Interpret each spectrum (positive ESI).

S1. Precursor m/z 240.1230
vs above 70% of base peak | 111.0806 [C7H11O+]
m 10-30% | 240.1233 [C12H18NO4+ precursor],130.0501 [C5H8NO3+]
w below 10% | 102.0552 [C4H8NO2+],84.0447 [C4H6NO+],69.0340 [C4H5O+],55.0548 [C4H7+],83.0856 [C6H11+],55.0184,126.0550,129.1106
Interpretation: Ion formula probably C12H18NO4+. Class: Carboxylic acids and derivatives. (p = 0.84). Eluted at 1.1 min.
Structure candidates for C12H19NO5 [M+H-H2O]+, most likely first: 0.27 2-[[(E)-hept-2-enoyl]amino]pentanedioic acid, CCCCC=CC(=O)NC(CCC(=O)O)C(=O)O; 0.03 2-(3-methylhex-2-enoylamino)pentanedioic acid, CCCC(C)=CC(=O)NC(CCC(=O)O)C(=O)O (in silico); 0.70 none of these

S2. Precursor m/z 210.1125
vs above 70% of base peak | 210.1126 [C11H16NO3+ precursor]
s 30-70% | 96.0445 [C5H6NO+]
m 10-30% | 166.0625 [C9H10O3+•]
w below 10% | 187.0570,157.0570,83.0859 [C6H11+],158.9967,186.9646,177.0078,205.0686,91.9049,69.0704 [C5H9+],146.1259,143.0654,56.9653,73.0652 [C4H9O+],62.0689
Interpretation: The ion is C11H16NO3+. (p = 0.98). Eluted at 1.3 min.

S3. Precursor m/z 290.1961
vs above 70% of base peak | 139.0391 [C7H7O3+]
s 30-70% | 85.0286 [C4H5O2+],123.0441 [C7H7O2+],290.1964 [C14H28NO5+ precursor]
m 10-30% | 165.0548,145.0497 [C6H9O4+],147.0440 [C9H7O2+]
w below 10% | 207.0648,87.0805 [C5H11O+],60.0813 [C3H10N+],163.0392,144.1018,151.0393,179.0705,119.0490,161.0599,130.0499,204.1231
Interpretation: Fragments are those of a acylcarnitine. Mass fits CAR 7:0;O, C14H27NO5, as [M+H]+. Eluted at 1.5 min.

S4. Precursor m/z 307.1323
vs above 70% of base peak | 162.0222 [C5H8NO3S+]
s 30-70% | 179.0486 [C5H11N2O3S+],76.0219 [C2H6NS+]
m 10-30% | 116.0166 [C4H6NOS+],144.0116 [C5H6NO2S+],83.0858 [C6H11+],111.0805 [C7H11O+]
w below 10% | 129.0911 [C7H13O2+],69.0703 [C5H9+],214.0900 [C10H16NO2S+ loss of C2H7NO3],55.0548,87.0807,87.0446,186.0950,58.9960
Interpretation: Likely formula C12H22N2O5S ([M+H]+, ion C12H23N2O5S+). Class: Carboxylic acids and derivatives. (p = 0.99). Eluted at 2.1 min.

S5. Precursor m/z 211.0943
vs above 70% of base peak | 193.0838 [C9H14NaO3+ loss of H2O]
s 30-70% | 211.0945 [C9H16NaO4+ precursor]
m 10-30% | 56.9653,185.0486,203.0595,99.0443 [C5H7O2+]
w below 10% | 165.0912,151.0755 [C9H11O2+ loss of H5NaO2],167.0706,193.1211,107.0854 [C8H11+],105.0700 [C8H9+],95.0492 [C6H7O+],135.0805 [C9H11O+ loss of H5NaO3],151.1121,167.0384,109.0647,70.0655
Interpretation: Likely formula C9H16O4 ([M+Na]+, ion C9H16NaO4+). (p = 0.93). Eluted at 2.3 min.

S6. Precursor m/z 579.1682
vs above 70% of base peak | 579.1657 [C25H32NaO14+ precursor],205.0475 [C9H10NaO4+]
s 30-70% | 267.0841 [C11H16NaO6+]
m 10-30% | 335.0736 [C14H16NaO8+]
w below 10% | 91.9042,266.0771 [C11H15NaO6+•],123.0443 [C7H7O2+],167.0708 [C9H11O3+],287.0536 [C13H12NaO6+],68.0397,140.8585,500.0515,65.9023
Interpretation: Likely formula C25H32O14 ([M+Na]+, ion C25H32NaO14+). (p = 0.91). Eluted at 2.3 min.
Structure candidates for C25H32O14 [M+Na]+, most likely first: 0.13 COc1cc(C(=O)OCC2OC(Oc3c(OC)cc(C(O)C(O)CO)cc3OC)C(O)C(O)C2O)ccc1O (in silico); 0.87 none of these

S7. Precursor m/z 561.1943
vs above 70% of base peak | 561.1948 [C26H34NaO12+ precursor]
m 10-30% | 399.1422 [C20H24NaO7+],185.0415 [C6H10NaO5+]
w below 10% | 290.1111,167.8750,133.1449,155.0330,217.8227
Interpretation: The ion is C26H34NaO12+. (p = 0.96). Eluted at 2.4 min.
Structure candidates for C26H34O12 [M+Na]+, most likely first: 0.39 Diosbulbinoside F, COC(=O)C1CC(O)CC2C1=C(OC1OC(CO)C(O)C(O)C1O)CC1C(=O)OC(c3ccoc3)CC12C; 0.03 borapetoside A, CC12CC(c3ccoc3)OC(=O)C1CC1OC(=O)C3(O)C(OC4OC(CO)C(O)C(O)C4O)CCC2C13C; 0.58 none of these

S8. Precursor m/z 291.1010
vs above 70% of base peak | 245.0957 [C10H17N2O3S+ loss of CH2O2]
m 10-30% | 162.0221 [C5H8NO3S+],116.0165 [C4H6NOS+],144.0114 [C5H6NO2S+],142.0687 [C7H12NS+]
w below 10% | 130.0863 [C6H12NO2+],188.0740 [C8H14NO2S+],84.0810,125.0709,139.0391
Interpretation: Likely formula C11H18N2O5S ([M+H]+, ion C11H19N2O5S+). Class: Carboxylic acids and derivatives. (p = 0.93). Eluted at 2.5 min.

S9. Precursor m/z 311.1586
vs above 70% of base peak | 311.1572 [C13H24N2NaO5+ precursor]
m 10-30% | 294.1313 [C13H21NNaO5+ loss of NH3],123.0529 [C4H8N2NaO+]
w below 10% | 169.0587 [C5H10N2NaO3+],152.0320 [C5H7NNaO3+],151.0481 [C5H8N2NaO2+],266.1366 [C12H21NNaO4+ loss of CH3NO],89.0599,98.9755,183.0995 [C8H16NaO3+],73.0651,117.0911,116.9860,167.0701,293.1449,211.0690 [C7H12N2NaO4+],194.0425 [C7H9NNaO4+],177.0070
Interpretation: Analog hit: 3-hydroxylauroyl glutamine | CCCCCCCCCC(O)CC(=O)NC(CCC(N)=O)C(=O)O | [M+Na]+ | delta -56.0626 | -C4H8. 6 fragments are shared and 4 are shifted. So [M+Na]+ of C13H24N2O5. The formula is firmer than the structure. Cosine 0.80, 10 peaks. Eluted at 2.6 min.

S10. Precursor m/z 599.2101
vs above 70% of base peak | 205.0472 [C9H10NaO4+]
m 10-30% | 249.1126 [C14H17O4+],599.2098 [C29H36NaO12+ precursor],250.1161
w below 10% | 545.5153,415.1668,309.0059 [C7H10NaO12+],159.0969,137.0614,141.9333,138.8974
Interpretation: Likely formula C29H36O12 ([M+Na]+, ion C29H36NaO12+). (p = 0.94). Eluted at 2.7 min.

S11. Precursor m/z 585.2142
vs above 70% of base peak | 585.2156 [C25H38NaO14+ precursor]
s 30-70% | 357.1158 [C14H22NaO9+]
m 10-30% | 213.0740 [C8H14NaO5+],250.0813 [C11H15NaO5+•],189.0526 [C9H10NaO3+]
w below 10% | 169.0477 [C6H10NaO4+],181.0499 [C9H9O4+],255.0862 [C12H15O6+],431.8256,114.0693,58.0057
Interpretation: Likely formula C25H38O14 ([M+Na]+, ion C25H38NaO14+). Class: Saccharolipids. (p = 0.96). Eluted at 2.8 min.
Structure candidates for C25H38O14 [M+Na]+, most likely first: 0.18 CCOC(=O)CC(C)(O)CC(=O)OCC1OC(Oc2c(OC)cc(CC(O)CO)cc2OC)C(O)C(O)C1O (in silico); 0.82 none of these

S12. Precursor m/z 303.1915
vs above 70% of base peak | 130.0500 [C5H8NO3+]
s 30-70% | 147.0765 [C5H11N2O3+],139.1118 [C9H15O+]
m 10-30% | 84.0446 [C4H6NO+],129.0659 [C5H9N2O2+],156.1385 [C9H18NO+],285.1811 [C14H25N2O4+ loss of H2O],101.0711 [C4H9N2O+],268.1548 [C14H22NO4+ loss of H2O + NH3],69.0703 [C5H9+]
w below 10% | 174.1492 [C9H20NO2+],303.1918 [C14H27N2O5+ precursor],83.0605 [C4H7N2+],97.1013 [C7H13+],111.1170 [C8H15+],81.0701,121.1012,102.0551
Interpretation: Likely formula C14H26N2O5 ([M+H]+, ion C14H27N2O5+). Class: Carboxylic acids and derivatives. (p = 0.99). Eluted at 3.0 min.

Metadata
Organism or sample type: Homo sapiens
Mass spectrometer: Q Exactive
Preparation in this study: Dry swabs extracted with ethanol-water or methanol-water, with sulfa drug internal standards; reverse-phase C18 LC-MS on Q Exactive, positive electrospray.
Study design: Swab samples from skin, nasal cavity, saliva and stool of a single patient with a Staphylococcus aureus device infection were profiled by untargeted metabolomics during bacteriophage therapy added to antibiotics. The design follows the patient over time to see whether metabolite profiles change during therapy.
Clinical group: Staphylococcus aureus device infection
Material: skin swab
Time: day 1
Extract: ethanol-water (1:1)
Method: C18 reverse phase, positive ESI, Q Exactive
Treatment: bacteriophage therapy with antibiotics
Data set: Bacteriophage
Keywords: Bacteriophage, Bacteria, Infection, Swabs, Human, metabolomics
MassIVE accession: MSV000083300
